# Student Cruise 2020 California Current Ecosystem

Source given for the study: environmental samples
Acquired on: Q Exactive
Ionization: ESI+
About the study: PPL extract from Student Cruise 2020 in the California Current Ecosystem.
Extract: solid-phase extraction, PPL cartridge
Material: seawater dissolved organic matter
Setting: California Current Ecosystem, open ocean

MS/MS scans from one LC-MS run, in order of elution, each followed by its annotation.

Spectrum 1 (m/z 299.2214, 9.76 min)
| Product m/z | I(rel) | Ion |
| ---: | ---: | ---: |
| 263.2002 | 1000 | C17H27O2+ |
| 123.1169 | 754 | C9H15+ |
| 95.0859 | 739 | C7H11+ |
| 109.1014 | 732 | C8H13+ |
| 107.0858 | 513 | C8H11+ |
| 81.0704 | 507 | C6H9+ |
| 149.1324 | 447 | C11H17+ |
| 83.0860 | 437 | C6H11+ |
| 121.1013 | 394 |  |
| 135.1167 | 382 | C10H15+ |
| 227.1791 | 306 | C17H23+ |
| 151.1116 | 306 | C10H15O+ |
| 245.1897 | 303 | C17H25O+ |
| 147.1167 | 270 | C11H15+ |
| 133.1011 | 269 |  |
| 93.0703 | 264 | C7H9+ |
| 111.0807 | 232 | C7H11O+ |
| 119.0856 | 225 | C9H11+ |
Interpretation: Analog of 8-hydroxy-8-(3-octyloxiran-2-yl)octanoic acid (CCCCCCCCC1OC1C(O)CCCCCCC(=O)O); mass difference -16.0313, -CH4. Formula C17H30O4, [M+H]+. Treat the relationship as a lead only.

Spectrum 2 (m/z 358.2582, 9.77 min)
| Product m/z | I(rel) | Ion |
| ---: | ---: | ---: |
| 109.1014 | 1000 | C8H13+ |
| 291.1948 | 898 | C18H27O3+ |
| 309.2054 | 730 | C18H29O4+ |
| 163.1479 | 706 | C12H19+ |
| 263.2003 | 647 | C17H27O2+ |
| 95.0859 | 525 | C7H11+ |
| 121.1012 | 498 |  |
| 107.0858 | 483 | C8H11+ |
| 273.1844 | 429 | C18H25O2+ |
| 135.1168 | 402 | C10H15+ |
| 123.1169 | 328 | C9H15+ |
| 123.0805 | 316 |  |
| 137.0960 | 312 |  |
| 99.0444 | 298 | C5H7O2+ |
| 99.0808 | 276 | C6H11O+ |
| 113.0599 | 272 | C6H9O2+ |
| 109.0650 | 268 | C7H9O+ |
| 245.1897 | 267 | C17H25O+ |
Interpretation: Ion C19H36NO5+, likely [M+NH4]+ of C19H32O5; structure open.

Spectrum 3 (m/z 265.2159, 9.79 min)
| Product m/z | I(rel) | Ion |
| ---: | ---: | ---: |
| 109.1014 | 1000 | C8H13+ |
| 95.0859 | 337 | C7H11+ |
| 123.1169 | 182 | C9H15+ |
| 121.1013 | 162 |  |
| 83.0860 | 157 | C6H11+ |
| 107.0858 | 144 | C8H11+ |
| 81.0704 | 139 | C6H9+ |
| 265.2156 | 109 | precursor |
| 135.1168 | 95 | C10H15+ |
| 111.0806 | 87 | C7H11O+ |
| 233.1533 | 78 |  |
| 123.0806 | 76 |  |
| 119.0857 | 73 | C9H11+ |
| 205.1221 | 68 |  |
| 137.0961 | 64 |  |
| 133.1012 | 62 |  |
| 93.0703 | 61 | C7H9+ |
| 149.1324 | 61 | C11H17+ |
Interpretation: The ion is C17H29O2+.

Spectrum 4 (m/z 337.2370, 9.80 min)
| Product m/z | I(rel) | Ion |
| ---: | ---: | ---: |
| 109.1014 | 1000 | C8H13+ |
| 123.0806 | 994 |  |
| 149.1324 | 885 | C11H17+ |
| 319.2254 | 819 |  |
| 95.0860 | 559 | C7H11+ |
| 107.0858 | 537 | C8H11+ |
| 121.1013 | 532 |  |
| 337.2355 | 428 | precursor |
| 119.0857 | 352 | C9H11+ |
| 137.0961 | 351 |  |
| 123.1169 | 341 | C9H15+ |
| 81.0704 | 313 | C6H9+ |
| 135.1168 | 305 | C10H15+ |
| 133.1012 | 304 |  |
| 109.0651 | 287 | C7H9O+ |
| 301.2156 | 281 | C20H29O2+ |
| 149.0961 | 272 | C10H13O+ |
| 93.0703 | 258 | C7H9+ |
Interpretation: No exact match. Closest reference: FA 18:2;O3 ([M+H-2H2O]+ 293.2111), shifted by +44.0262 (+C2H4O). Ion formula C20H33O4+. The scaffold is a hypothesis.

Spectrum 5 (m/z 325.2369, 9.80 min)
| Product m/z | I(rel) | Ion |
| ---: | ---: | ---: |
| 109.1014 | 1000 | C8H13+ |
| 95.0859 | 975 | C7H11+ |
| 121.1013 | 608 |  |
| 81.0704 | 584 | C6H9+ |
| 107.0858 | 579 | C8H11+ |
| 195.1378 | 542 | C12H19O2+ |
| 123.0806 | 500 |  |
| 123.1169 | 494 | C9H15+ |
| 135.1168 | 406 | C10H15+ |
| 137.0961 | 404 |  |
| 289.2164 | 398 | C19H29O2+ |
| 149.1324 | 357 | C11H17+ |
| 307.2271 | 351 | C19H31O3+ |
| 119.0856 | 335 | C9H11+ |
| 139.0752 | 333 |  |
| 133.1012 | 317 |  |
| 111.0806 | 309 | C7H11O+ |
| 93.0703 | 305 | C7H9+ |
Interpretation: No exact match. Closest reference: FA 18:2;O3 ([M+H-H2O]+ 311.2217), shifted by +14.0157 (+CH2). That gives C19H33O4+. The link is tentative.

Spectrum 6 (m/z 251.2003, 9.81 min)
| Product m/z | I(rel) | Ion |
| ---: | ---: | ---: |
| 251.2001 | 1000 | precursor |
| 109.1014 | 850 | C8H13+ |
| 107.0858 | 618 | C8H11+ |
| 95.0860 | 606 | C7H11+ |
| 191.1429 | 515 | C13H19O+ |
| 121.1013 | 511 |  |
| 135.1168 | 388 | C10H15+ |
| 173.1324 | 356 | C13H17+ |
| 83.0861 | 354 | C6H11+ |
| 123.1169 | 324 | C9H15+ |
| 81.0704 | 313 | C6H9+ |
| 175.1480 | 309 | C13H19+ |
| 123.0806 | 304 |  |
| 125.0962 | 302 | C8H13O+ |
| 137.0961 | 290 |  |
| 119.0857 | 271 | C9H11+ |
| 149.1324 | 257 | C11H17+ |
| 159.1167 | 249 |  |
Interpretation: The ion is C16H27O2+.

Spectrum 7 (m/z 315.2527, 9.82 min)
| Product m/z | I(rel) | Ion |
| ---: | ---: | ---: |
| 109.1014 | 1000 | C8H13+ |
| 123.1169 | 623 | C9H15+ |
| 95.0859 | 553 | C7H11+ |
| 269.2472 | 529 | C17H33O2+ |
| 121.1013 | 365 |  |
| 149.1324 | 340 | C11H17+ |
| 137.1324 | 318 | C10H17+ |
| 81.0704 | 315 | C6H9+ |
| 107.0858 | 308 | C8H11+ |
| 135.1168 | 272 | C10H15+ |
| 83.0860 | 240 | C6H11+ |
| 233.2262 | 231 | C17H29+ |
| 127.1118 | 195 | C8H15O+ |
| 279.2314 | 192 | C18H31O2+ |
| 163.1480 | 192 | C12H19+ |
| 191.1793 | 177 |  |
| 97.1016 | 174 | C7H13+ |
| 111.1170 | 158 | C8H15+ |
Interpretation: The ion is C18H35O4+.

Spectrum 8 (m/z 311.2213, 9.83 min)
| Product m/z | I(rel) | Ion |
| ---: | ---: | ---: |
| 109.1015 | 1000 | C8H13+ |
| 275.2004 | 896 | C18H27O2+ |
| 95.0860 | 806 | C7H11+ |
| 121.1013 | 733 |  |
| 107.0858 | 685 | C8H11+ |
| 123.0806 | 620 |  |
| 293.2108 | 594 | C18H29O3+ |
| 123.1169 | 521 | C9H15+ |
| 97.0652 | 520 | C6H9O+ |
| 93.0703 | 500 | C7H9+ |
| 149.1324 | 475 | C11H17+ |
| 137.0961 | 455 |  |
| 265.2159 | 451 | C17H29O2+ |
| 81.0704 | 447 | C6H9+ |
| 135.1168 | 417 | C10H15+ |
| 133.1012 | 391 |  |
| 247.2055 | 374 | C17H27O+ |
| 119.0857 | 358 | C9H11+ |
Interpretation: The ion is C18H31O4+.

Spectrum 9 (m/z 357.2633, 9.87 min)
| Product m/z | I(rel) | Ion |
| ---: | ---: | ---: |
| 109.1014 | 1000 | C8H13+ |
| 95.0860 | 975 | C7H11+ |
| 107.0858 | 540 | C8H11+ |
| 121.1013 | 520 |  |
| 123.1169 | 487 | C9H15+ |
| 81.0704 | 467 | C6H9+ |
| 135.1168 | 381 | C10H15+ |
| 247.1692 | 368 |  |
| 303.2314 | 335 | C20H31O2+ |
| 293.2471 | 316 | C19H33O2+ |
| 149.1324 | 309 | C11H17+ |
| 123.0806 | 308 |  |
| 83.0861 | 270 | C6H11+ |
| 137.0961 | 270 |  |
| 133.1012 | 261 |  |
| 119.0857 | 258 | C9H11+ |
| 229.1586 | 228 |  |
| 290.1830 | 226 |  |
Interpretation: Ion C20H37O5+, likely [M+H]+ of C20H36O5; structure open.

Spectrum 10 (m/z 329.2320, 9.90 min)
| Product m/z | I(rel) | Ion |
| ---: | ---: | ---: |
| 109.1014 | 1000 | C8H13+ |
| 135.1168 | 812 | C10H15+ |
| 251.2004 | 670 | C16H27O2+ |
| 95.0860 | 586 | C7H11+ |
| 107.0858 | 433 | C8H11+ |
| 261.1847 | 351 | C17H25O2+ |
| 121.1013 | 293 |  |
| 297.2064 | 278 | C17H29O4+ |
| 123.1170 | 274 | C9H15+ |
| 81.0705 | 272 | C6H9+ |
| 233.1899 | 260 | C16H25O+ |
| 125.0962 | 257 | C8H13O+ |
| 83.0861 | 248 | C6H11+ |
| 175.1481 | 222 |  |
| 149.1324 | 217 | C11H17+ |
| 93.0703 | 198 | C7H9+ |
| 191.1793 | 194 |  |
| 279.1951 | 189 | C17H27O3+ |
Interpretation: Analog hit: a known compound | O=C(O)CCCCCCCCCCC(=O)CCCCC(=O)O | [M+H]+ | delta +14.0157 | +CH2. Likely C18H32O5, observed as [M+H]+. The link is tentative.

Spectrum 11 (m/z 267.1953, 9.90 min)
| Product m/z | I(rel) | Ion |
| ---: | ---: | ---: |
| 109.1014 | 1000 | C8H13+ |
| 95.0860 | 954 | C7H11+ |
| 107.0858 | 881 | C8H11+ |
| 121.1013 | 817 |  |
| 119.0857 | 673 | C9H11+ |
| 149.1324 | 673 | C11H17+ |
| 133.1012 | 667 |  |
| 123.0806 | 639 |  |
| 249.1860 | 603 | C16H25O2+ |
| 81.0704 | 563 | C6H9+ |
| 123.1169 | 562 | C9H15+ |
| 189.1637 | 545 |  |
| 147.1167 | 538 | C11H15+ |
| 207.1379 | 510 |  |
| 189.1274 | 491 | C13H17O+ |
| 83.0861 | 480 | C6H11+ |
| 217.1222 | 447 |  |
| 173.1324 | 434 | C13H17+ |
Interpretation: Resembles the [M+H-H2O]+ spectrum of 5-hydroxyculmorin (CC1(C)C(O)CCC2(C)C3C(O)CC2(C)C(O)C31, m/z 237.1849); the precursor differs by +CH2O. That gives C16H27O3+. The scaffold is a hypothesis.

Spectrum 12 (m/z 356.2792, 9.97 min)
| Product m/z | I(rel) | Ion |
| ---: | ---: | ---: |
| 321.2420 | 1000 | C20H33O3+ |
| 109.1014 | 678 | C8H13+ |
| 217.1949 | 390 |  |
| 95.0859 | 348 | C7H11+ |
| 339.2526 | 323 | C20H35O4+ |
| 293.2471 | 294 | C19H33O2+ |
| 275.2367 | 262 | C19H31O+ |
| 121.1013 | 255 |  |
| 279.2313 | 254 | C18H31O2+ |
| 257.2261 | 220 | C19H29+ |
| 107.0858 | 193 | C8H11+ |
| 135.1168 | 188 | C10H15+ |
| 133.1012 | 182 |  |
| 123.1169 | 177 | C9H15+ |
| 149.1324 | 159 | C11H17+ |
| 119.0857 | 137 | C9H11+ |
| 187.1480 | 135 | C14H19+ |
| 303.2311 | 131 |  |
Interpretation: Ion C20H38NO4+, likely [M+NH4]+ of C20H34O4; structure open.
